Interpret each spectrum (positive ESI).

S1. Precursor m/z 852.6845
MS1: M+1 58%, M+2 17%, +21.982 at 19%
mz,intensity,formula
184.074,100,C5H15NO4P+
91.951,5,
86.097,4,
852.693,2,precursor
787.987,1,
151.879,1,
125.893,1,
Result: Level 3: PC O-42:4 | C50H94NO7P | [M+H]+. Retention time: 16.2 min. CE 27.5.

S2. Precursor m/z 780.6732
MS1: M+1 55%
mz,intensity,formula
264.269,100,C18H34N+
252.269,10,C17H34N+
282.280,8,C18H36NO+
602.625,2,
91.951,2,
354.374,2,
600.605,1,
250.254,1,
618.619,1,
146.982,1,
Result: Likely formula C47H91NO8 ([M+H-H2O]+, ion C47H90NO7+). Confidence 0.99. Retention time: 16.3 min. CE 27.5.

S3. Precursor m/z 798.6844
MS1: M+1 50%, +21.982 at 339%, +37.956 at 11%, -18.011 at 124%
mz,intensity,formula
264.269,100,C18H34N+
282.280,12,C18H36NO+
252.269,8,C17H34N+
91.949,6,
184.074,6,
91.955,5,
602.626,3,
221.875,3,
467.217,3,
507.081,3,
Result: Head-group and chain ions give hexosylceramide: HexCer 18:1;O2/23:0, C47H91NO8, [M+H]+. Double-bond positions are not determined. Retention time: 16.3 min. CE 27.5.

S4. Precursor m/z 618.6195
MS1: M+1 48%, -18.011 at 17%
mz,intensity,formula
264.269,100,C18H34N+
282.280,16,C18H36NO+
252.269,12,C17H34N+
91.950,4,
60.045,2,
250.254,2,
354.372,2,
600.607,2,
95.086,1,
262.253,1,
Result: ceramide; Cer 18:1;O2/23:0; C41H81NO3; [M+H-H2O]+. Retention time: 16.3 min. CE 27.5.

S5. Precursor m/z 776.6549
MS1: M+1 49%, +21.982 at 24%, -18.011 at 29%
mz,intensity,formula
184.074,100,C5H15NO4P+
91.951,8,
307.923,2,
291.695,2,
331.055,2,
86.096,2,
Result: ether phosphatidylcholine; PC O-36:0; C44H90NO7P; [M+H]+. Retention time: 16.3 min. CE 27.5.

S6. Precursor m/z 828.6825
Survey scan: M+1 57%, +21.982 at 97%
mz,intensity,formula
184.074,100,C5H15NO4P+
86.097,4,
91.950,2,
185.078,2,
60.081,1,
Result: Level 3: PC O-40:2 | C48H94NO7P | [M+H]+. Retention time: 16.3 min. CE 27.5.

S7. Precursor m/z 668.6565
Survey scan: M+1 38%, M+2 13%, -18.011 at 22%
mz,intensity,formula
60.045,100,C2H6NO+
282.281,73,C18H36NO+
300.291,57,C18H38NO2+
650.643,57,C42H84NO3+ loss of H2O
264.269,46,C18H34N+
91.949,37,
632.637,27,C42H82NO2+ loss of 2 H2O
318.298,17,
555.751,16,
527.832,14,
Result: Likely formula C42H85NO4 ([M+H]+, ion C42H86NO4+). Class: Sphingolipids. Confidence 0.98. Retention time: 16.3 min. CE 27.5.

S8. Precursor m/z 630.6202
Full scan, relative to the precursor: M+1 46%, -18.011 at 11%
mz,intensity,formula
264.270,100,C18H34N+
282.280,17,C18H36NO+
252.269,11,C17H34N+
91.949,2,
95.086,2,
91.955,2,
Result: [M+H-H2O]+ of Cer 18:1;O2/24:1, C42H81NO3 (rule-based lipid annotation). Double-bond positions are not determined. Retention time: 16.5 min. CE 27.5.

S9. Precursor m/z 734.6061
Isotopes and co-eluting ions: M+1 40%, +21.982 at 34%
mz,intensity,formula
71.086,100,C5H11+
184.074,95,C5H15NO4P+
57.070,73,C4H9+
85.101,71,C6H13+
91.954,55,
91.948,45,
57.034,28,C3H5O+
408.907,25,
130.872,22,
61.011,19,
Result: Level 3: PC O-33:0 | C41H84NO7P | [M+H]+. Retention time: 16.5 min. CE 27.5.

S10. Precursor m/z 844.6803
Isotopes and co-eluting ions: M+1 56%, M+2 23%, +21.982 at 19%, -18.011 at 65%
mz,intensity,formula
184.074,100,C5H15NO4P+
91.953,14,
546.946,4,
189.223,3,
392.433,3,
316.289,3,
86.921,3,
Result: phosphatidylcholine; PC 40:1; C48H94NO8P; [M+H]+. Sum composition; the individual chains are not resolved. Retention time: 16.5 min. CE 27.5.

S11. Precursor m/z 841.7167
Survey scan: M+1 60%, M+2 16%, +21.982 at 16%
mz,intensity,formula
184.074,100,C5H15NO4P+
91.954,4,
86.097,3,
91.948,2,
184.050,2,
337.085,2,
304.351,1,
434.213,1,
Result: Lipid: SM 44:2;O2 (C49H97N2O6P, [M+H]+). Only the total of carbons and double bonds is known. Retention time: 16.5 min. CE 27.5.

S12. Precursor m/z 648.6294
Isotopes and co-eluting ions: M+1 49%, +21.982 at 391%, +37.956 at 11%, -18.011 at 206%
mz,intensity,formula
264.269,100,C18H34N+
282.280,21,C18H36NO+
91.952,20,
252.270,19,C17H34N+
264.296,7,
627.932,4,
248.174,4,
260.284,4,
Result: Fragments are those of a ceramide. Mass fits Cer 18:1;O2/24:1, C42H81NO3, as [M+H]+. Double-bond positions are not determined. Retention time: 16.6 min. CE 27.5.

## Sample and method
Organism or sample type: Mus musculus
Mass spectrometer: Thermo Q Exactive Orbitrap
Sample metadata: medium: high-fat diet; material: blood plasma; treatment: dimethyl fumarate; sample source: Plasma; diet: HFD
Dataset: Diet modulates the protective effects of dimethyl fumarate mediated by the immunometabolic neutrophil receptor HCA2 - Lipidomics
